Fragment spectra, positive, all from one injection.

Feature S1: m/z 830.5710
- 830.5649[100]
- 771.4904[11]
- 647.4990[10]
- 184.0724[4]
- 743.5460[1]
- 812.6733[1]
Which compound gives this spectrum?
Not annotated. Elutes at 6.5 min.

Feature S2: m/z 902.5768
- 625.5193[100]
- 902.5775[37] (precursor)
- 885.5434[21] (C47H82O13P+)
- 603.5312[11] (C39H71O4+)
- 339.2885[5] (C21H39O3+)
- 844.6792[4]
Which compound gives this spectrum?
[M+NH4]+ of PI 38:5, C47H81O13P (rule-based lipid annotation). Elutes at 5.4 min.

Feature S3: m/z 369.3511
- 369.3516[100] (precursor)
- 161.1325[28] (C12H17+)
- 147.1169[25] (C11H15+)
- 135.1169[15] (C10H15+)
- 175.1483[13] (C13H19+)
- 243.2109[11] (C18H27+)
- 149.1324[10] (C11H17+)
- 215.1796[10] (C16H23+)
- 259.2420[9] (C19H31+)
- 287.2735[8] (C21H35+)
- 257.2263[8] (C19H29+)
- 189.1634[8] (C14H21+)
- 133.1013[8] (C10H13+)
- 203.1794[8] (C15H23+)
Best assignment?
Ion formula C27H45+; adduct and structure open. May be an in-source fragment. Elutes at 6.1 min.

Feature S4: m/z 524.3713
- 524.3720[100] (precursor)
- 184.0732[31] (C5H15NO4P+)
- 506.3613[18] (C26H53NO6P+)
- 104.1071[7] (C5H14NO+)
- 341.3052[2] (C21H41O3+)
- 522.7037[2]
- 124.9996[2] (C2H6O4P+)
- 86.0966[1]
- 258.1099[1]
- 447.2872[1]
Which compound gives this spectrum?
Fragments are those of a lysophosphatidylcholine. Mass fits LPC 18:0, C26H54NO7P, as [M+H]+. Branching and the place of the chain on the backbone are not determined. Elutes at 2.5 min.

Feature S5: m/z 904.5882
- 627.5329[100] (C41H71O4+)
- 887.5628[21] (C47H84O13P+)
- 904.5883[15] (precursor)
- 341.3051[9] (C21H41O3+)
Identity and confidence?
PI 38:4, C47H83O13P, [M+NH4]+; phosphatidylinositol by its class-specific fragments. Elutes at 5.9 min.

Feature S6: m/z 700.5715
- 682.5603[100] (C40H76NO7+)
- 520.5081[51] (C34H66NO2+)
- 700.5696[40] (precursor)
- 264.2682[31] (C18H34N+)
- 502.4972[15] (C34H64NO+)
- 538.5189[9] (C34H68NO3+)
- 683.4758[5]
- 282.2782[4] (C18H36NO+)
- 252.2685[3]
Annotation?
Level 3: HexCer 18:1;O2/16:0 | C40H77NO8 | [M+H]+. Double-bond positions are not determined. Elutes at 6.2 min.

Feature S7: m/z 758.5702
- 758.5688[100] (precursor)
- 184.0728[27] (C5H15NO4P+)
- 756.1528[5]
- 124.9997[2] (C2H6O4P+)
- 184.9620[1]
- 496.3401[1] (C24H51NO7P+)
- 86.0976[1]
Identity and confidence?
phosphatidylcholine; PC 34:2; C42H80NO8P; [M+H]+. Elutes at 6.4 min.

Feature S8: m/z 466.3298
- 466.3282[100] (precursor)
- 294.3148[61] (C20H40N+)
- 312.3258[35] (C20H42NO+)
- 448.3182[32] (C23H47NO5P+)
- 392.2911[10] (C20H43NO4P+)
- 423.2875[4] (C21H44O6P+)
- 155.0084[3]
Annotation?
Ion C23H49NO6P+, likely [M+H]+ of C23H48NO6P; structure open. Likely class: Glycerophospholipids. Elutes at 2.9 min.

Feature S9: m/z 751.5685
- 751.5704[100] (precursor)
- 692.4946[23] (C38H72NNaO6P+)
- 568.5031[14]
Which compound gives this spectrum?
Lipid SM 36:2;O2 (C41H81N2O6P, [M+Na]+); chains and positions are not fixed. Elutes at 6.1 min.

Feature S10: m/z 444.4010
- 427.3788[100] (C26H51O4+)
- 185.1155[92] (C10H17O3+)
- 444.4022[27] (precursor)
- 315.2532[18] (C18H35O4+)
- 139.1105[16] (C9H15O+)
- 297.2446[10]
- 121.1013[6] (C9H13+)
- 203.1267[5] (C10H19O4+)
Best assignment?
Ion C26H54NO4+, likely [M+NH4]+ of C26H50O4; structure open. Likely class: Fatty Acyls. Elutes at 5.5 min.
Ranked candidates for C26H50O4 [M+NH4]+: 0.30 Dioctyl sebacate, CCCCCCCCOC(=O)CCCCCCCCC(=O)OCCCCCCCC; 0.09 bis (2ethylhexyl) sebacate, CCCCC(CC)COC(=O)CCCCCCCCC(=O)OCC(CC)CCCC; 0.07 bis(6-methylheptyl) decanedioate, CC(C)CCCCCOC(=O)CCCCCCCCC(=O)OCCCCCC(C)C; 0.54 something else

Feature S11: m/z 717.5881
- 717.5886[100] (precursor)
- 184.0728[68] (C5H15NO4P+)
- 699.5800[11] (C40H80N2O5P+)
- 715.3029[6]
- 576.5032[5]
- 124.9997[4] (C2H6O4P+)
Which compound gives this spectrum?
Fragments are those of a sphingomyelin. Mass fits SM 35:1;O2, C40H81N2O6P, as [M+H]+. Elutes at 6.3 min.

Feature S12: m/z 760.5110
- 575.5021[100] (C37H67O4+)
- 184.0724[28]
- 702.5630[7]
Annotation?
phosphatidylserine; PS 34:2; C40H74NO10P; [M+H]+. Elutes at 5.3 min.

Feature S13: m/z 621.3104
- 621.3098[100] (precursor)
- 509.1844[43] (C25H35O7P2+)
- 565.2470[38] (C29H43O7P2+)
- 335.1772[19]
- 453.1224[19] (C21H27O7P2+)
- 279.1144[14]
- 271.2057[14] (C19H27O+)
- 223.0515[10] (C11H12O3P+)
- 433.1546[8] (C19H31O7P2+)
- 215.1430[7] (C15H19O+)
- 397.0607[6] (C17H19O7P2+)
- 297.1257[3]
- 243.1748[3] (C17H23O+)
- 619.3336[3]
Annotation?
Ion C33H51O7P2+, likely [M+H]+ of C33H50O7P2; structure open. Likely class: Benzene and substituted derivatives. Elutes at 4.8 min.
Ranked candidates for C33H50O7P2 [M+H]+: 0.30 CC(C)(C)c1ccc(OP2OCC3(CO2)COP(=O)(Oc2ccc(C(C)(C)C)cc2C(C)(C)C)OC3)c(C(C)(C)C)c1; 0.04 CC(C)(C)c1ccc(OP2(=O)OCC3(CO2)COP(=O)(c2ccc(C(C)(C)C)cc2C(C)(C)C)OC3)c(C(C)(C)C)c1 (in silico); 0.66 something else

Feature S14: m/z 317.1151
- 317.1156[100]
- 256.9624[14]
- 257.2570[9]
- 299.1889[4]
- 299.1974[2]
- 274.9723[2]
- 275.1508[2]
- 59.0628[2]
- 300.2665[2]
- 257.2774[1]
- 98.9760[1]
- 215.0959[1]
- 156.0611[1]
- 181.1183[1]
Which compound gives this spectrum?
Not annotated. Elutes at 2.6 min.

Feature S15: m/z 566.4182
- 566.4181[100] (precursor)
- 425.3958[42] (C27H53O3+)
- 548.4060[15] (C29H59NO6P+)
- 394.4054[4] (C26H52NO+)
- 548.5233[3]
- 505.3658[2] (C27H54O6P+)
- 548.4498[1]
Which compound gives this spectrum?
LPE 24:0, C29H60NO7P, [M+H]+; lysophosphatidylethanolamine by its class-specific fragments. Elutes at 5.3 min.

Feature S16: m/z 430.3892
- 430.3882[100] (precursor)
- 297.2784[13] (C19H37O2+)
- 174.1478[11] (C9H20NO2+)
- 156.1355[2]
- 412.3730[1]
- 98.0951[1] (C6H12N+)
- 413.3386[1]
Which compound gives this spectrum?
Ion C25H52NO4+, likely [M+H]+ of C25H51NO4; structure open. Elutes at 4.1 min.
Ranked candidates for C25H51NO4 [M+H]+: 0.17 CCCCCCCCCCCCCCCC(=O)OC(C)CN(CC(C)O)CC(C)O (in silico); 0.83 something else

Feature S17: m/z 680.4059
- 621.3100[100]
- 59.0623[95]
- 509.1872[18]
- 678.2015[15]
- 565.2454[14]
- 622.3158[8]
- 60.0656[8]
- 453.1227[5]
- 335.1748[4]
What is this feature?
Not annotated. Elutes at 4.7 min.

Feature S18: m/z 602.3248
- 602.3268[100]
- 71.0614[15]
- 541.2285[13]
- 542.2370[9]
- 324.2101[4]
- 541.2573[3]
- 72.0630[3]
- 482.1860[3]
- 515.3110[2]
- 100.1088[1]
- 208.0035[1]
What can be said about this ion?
No annotation. Elutes at 2.7 min.

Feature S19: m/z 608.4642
- 608.4653[100] (precursor)
- 184.0731[16] (C5H15NO4P+)
- 590.4553[14] (C32H65NO6P+)
- 104.1075[3] (C5H14NO+)
- 606.5293[2]
- 425.4006[1]
- 258.1112[1]
- 124.9994[1] (C2H6O4P+)
- 531.3828[1]
Annotation?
LPC 24:0, C32H66NO7P, [M+H]+; lysophosphatidylcholine by its class-specific fragments. The spectrum gives chain length, not branching or attachment site. Elutes at 5.3 min.

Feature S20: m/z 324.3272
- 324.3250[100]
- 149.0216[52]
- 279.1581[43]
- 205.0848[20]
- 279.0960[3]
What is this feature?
Not annotated. Elutes at 4.1 min.

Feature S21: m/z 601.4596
- 471.3977[100]
- 583.4503[50] (C33H63N2O4S+)
- 601.4621[46] (precursor)
- 394.3666[18] (C25H48NO2+)
- 149.0746[5] (C5H13N2OS+)
Identity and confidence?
Ion C33H65N2O5S+, likely [M+H]+ of C33H64N2O5S; structure open. Elutes at 5.8 min.
Ranked candidates for C33H64N2O5S [M+H]+: 0.19 CCCCCCCCCCCCCCCCCCCCCC(=O)SCCNC(=O)CCNC(=O)C(O)C(C)(C)CO (in silico); 0.81 something else

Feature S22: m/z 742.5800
- 724.5725[100] (C42H78NO8+)
- 601.5107[55]
- 562.5185[40] (C36H68NO3+)
- 544.5091[29] (C36H66NO2+)
- 262.2518[15] (C18H32N+)
- 600.5075[9]
- 532.5086[6] (C35H66NO2+)
- 627.5316[6] (C41H71O4+)
- 599.5040[5] (C39H67O4+)
- 580.5300[4] (C36H70NO4+)
- 546.5286[4]
What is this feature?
Ion C42H80NO9+, likely [M+H]+ of C42H79NO9; structure open. Likely class: Sphingolipids. Elutes at 6.1 min.

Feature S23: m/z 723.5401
- 723.5410[100] (precursor)
- 664.4691[28] (C36H68NNaO6P+)
- 540.4755[16]
What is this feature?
Ion C39H77N2NaO6P+, likely [M+Na]+ of C39H77N2O6P; structure open. Elutes at 5.4 min.

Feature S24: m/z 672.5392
- 654.5316[100] (C38H72NO7+)
- 672.5392[72] (precursor)
- 492.4750[39] (C32H62NO2+)
- 264.2679[33] (C18H34N+)
- 474.4654[12] (C32H60NO+)
- 510.4855[6] (C32H64NO3+)
- 655.4374[3]
- 282.2778[3]
- 252.2678[3]
Identity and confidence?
Lipid: HexCer 18:1;O2/14:0 (C38H73NO8, [M+H]+). Elutes at 5.5 min.

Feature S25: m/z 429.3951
- 411.3816[100] (C26H51O3+)
- 109.1002[61] (C8H13+)
- 393.3723[42] (C26H49O2+)
- 429.3920[22] (precursor)
- 127.1113[12] (C8H15O+)
- 383.3280[6]
- 267.2668[5] (C18H35O+)
- 412.3885[4]
- 67.0562[4]
What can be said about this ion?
Ion C26H53O4+, likely [M+H]+ of C26H52O4; structure open. Elutes at 4.6 min.

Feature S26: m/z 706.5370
- 706.5347[100] (precursor)
- 184.0728[38] (C5H15NO4P+)
- 704.2878[9]
- 185.0655[5]
- 184.8570[5]
- 124.9999[4] (C2H6O4P+)
- 185.1682[3]
- 496.3401[3] (C24H51NO7P+)
- 577.5194[3] (C37H69O4+)
- 468.3080[2] (C22H47NO7P+)
- 184.9686[2]
- 86.0976[2]
- 523.4723[2] (C33H63O4+)
- 478.3292[2] (C24H49NO6P+)
Best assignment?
Lipid: PC 30:0 (C38H76NO8P, [M+H]+). Elutes at 6.1 min.

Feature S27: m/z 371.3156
- 371.3152[100] (precursor)
- 129.0538[80] (C6H9O3+)
- 259.1893[29] (C14H27O4+)
- 111.0435[26] (C6H7O2+)
- 147.0647[23] (C6H11O4+)
- 241.1802[22] (C14H25O3+)
- 101.0593[16] (C5H9O2+)
- 59.0624[6]
- 268.9785[6]
- 326.3416[5]
- 71.0866[5]
- 83.0500[4] (C5H7O+)
- 57.0724[4]
- 354.3464[3]
What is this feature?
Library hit: Di(2-ethylhexyl) adipate; C22H42O4; [M+H]+; CCCCC(CC)COC(=O)CCCCC(=O)OCC(CC)CCCC. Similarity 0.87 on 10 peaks. Elutes at 4.2 min.

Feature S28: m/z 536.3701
- 536.3708[100] (precursor)
- 395.3498[38] (C25H47O3+)
- 518.3557[14] (C27H53NO6P+)
- 475.3195[3] (C25H48O6P+)
- 321.3047[2]
- 281.0510[2]
- 519.1390[2]
- 364.3484[2]
- 441.1230[1]
Which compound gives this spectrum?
Fragments are those of a lysophosphatidylethanolamine. Mass fits LPE 22:1, C27H54NO7P, as [M+H]+. Elutes at 3.6 min.

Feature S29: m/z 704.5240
- 184.0724[100] (C5H15NO4P+)
- 185.0753[38]
- 686.5659[11]
- 702.3261[7]
- 124.9997[4]
What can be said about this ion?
phosphatidylcholine; PC 30:1; C38H74NO8P; [M+H]+. Only the total of carbons and double bonds is known. Elutes at 5.9 min.

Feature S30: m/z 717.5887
- 717.5869[100] (precursor)
- 184.0721[32] (C5H15NO4P+)
- 699.5684[12]
- 576.4968[4]
- 519.4886[1]
Annotation?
Lipid: SM 35:1;O2 (C40H81N2O6P, [M+H]+). Elutes at 5.9 min.

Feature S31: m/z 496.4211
- 496.4217[100] (precursor)
- 283.1751[72] (C12H27O7+)
- 479.3951[25] (C26H55O7+)
- 133.0851[15]
- 89.0602[9]
- 177.1114[9]
- 239.1482[2]
Best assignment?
Ion C26H58NO7+, likely [M+NH4]+ of C26H54O7; structure open. Elutes at 2.4 min.
Ranked candidates for C26H54O7 [M+NH4]+: 0.30 3,6,9,12,15,18-Hexaoxadotriacontan-1-ol, CCCCCCCCCCCCCCOCCOCCOCCOCCOCCOCCO; 0.07 CCCCCCCCCCCCC(C)OCCOCCOCCOCCOCCOCCO (in silico); 0.63 something else

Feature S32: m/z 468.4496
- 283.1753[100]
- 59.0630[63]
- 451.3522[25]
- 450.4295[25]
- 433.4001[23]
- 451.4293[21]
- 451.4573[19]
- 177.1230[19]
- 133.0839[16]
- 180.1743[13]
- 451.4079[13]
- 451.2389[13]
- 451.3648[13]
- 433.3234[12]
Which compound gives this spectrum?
Unassigned. Elutes at 5.3 min.

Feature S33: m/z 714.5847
- 696.5776[100] (C41H78NO7+)
- 534.5229[39] (C35H68NO2+)
- 264.2680[19] (C18H34N+)
- 599.5023[14] (C39H67O4+)
- 516.5112[11] (C35H66NO+)
- 655.4634[11]
- 250.2524[7] (C17H32N+)
- 552.5325[7] (C35H70NO3+)
- 573.4898[3]
Annotation?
Ion C41H80NO8+, likely [M+H]+ of C41H79NO8; structure open. Likely class: Sphingolipids. Elutes at 6.6 min.

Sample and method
Sample origin: Mus musculus
Time: 24 weeks of age
Material: sciatic nerve
Treatment: high-fat diet, diet reversed to control
Strain: C57BL/6
Dataset: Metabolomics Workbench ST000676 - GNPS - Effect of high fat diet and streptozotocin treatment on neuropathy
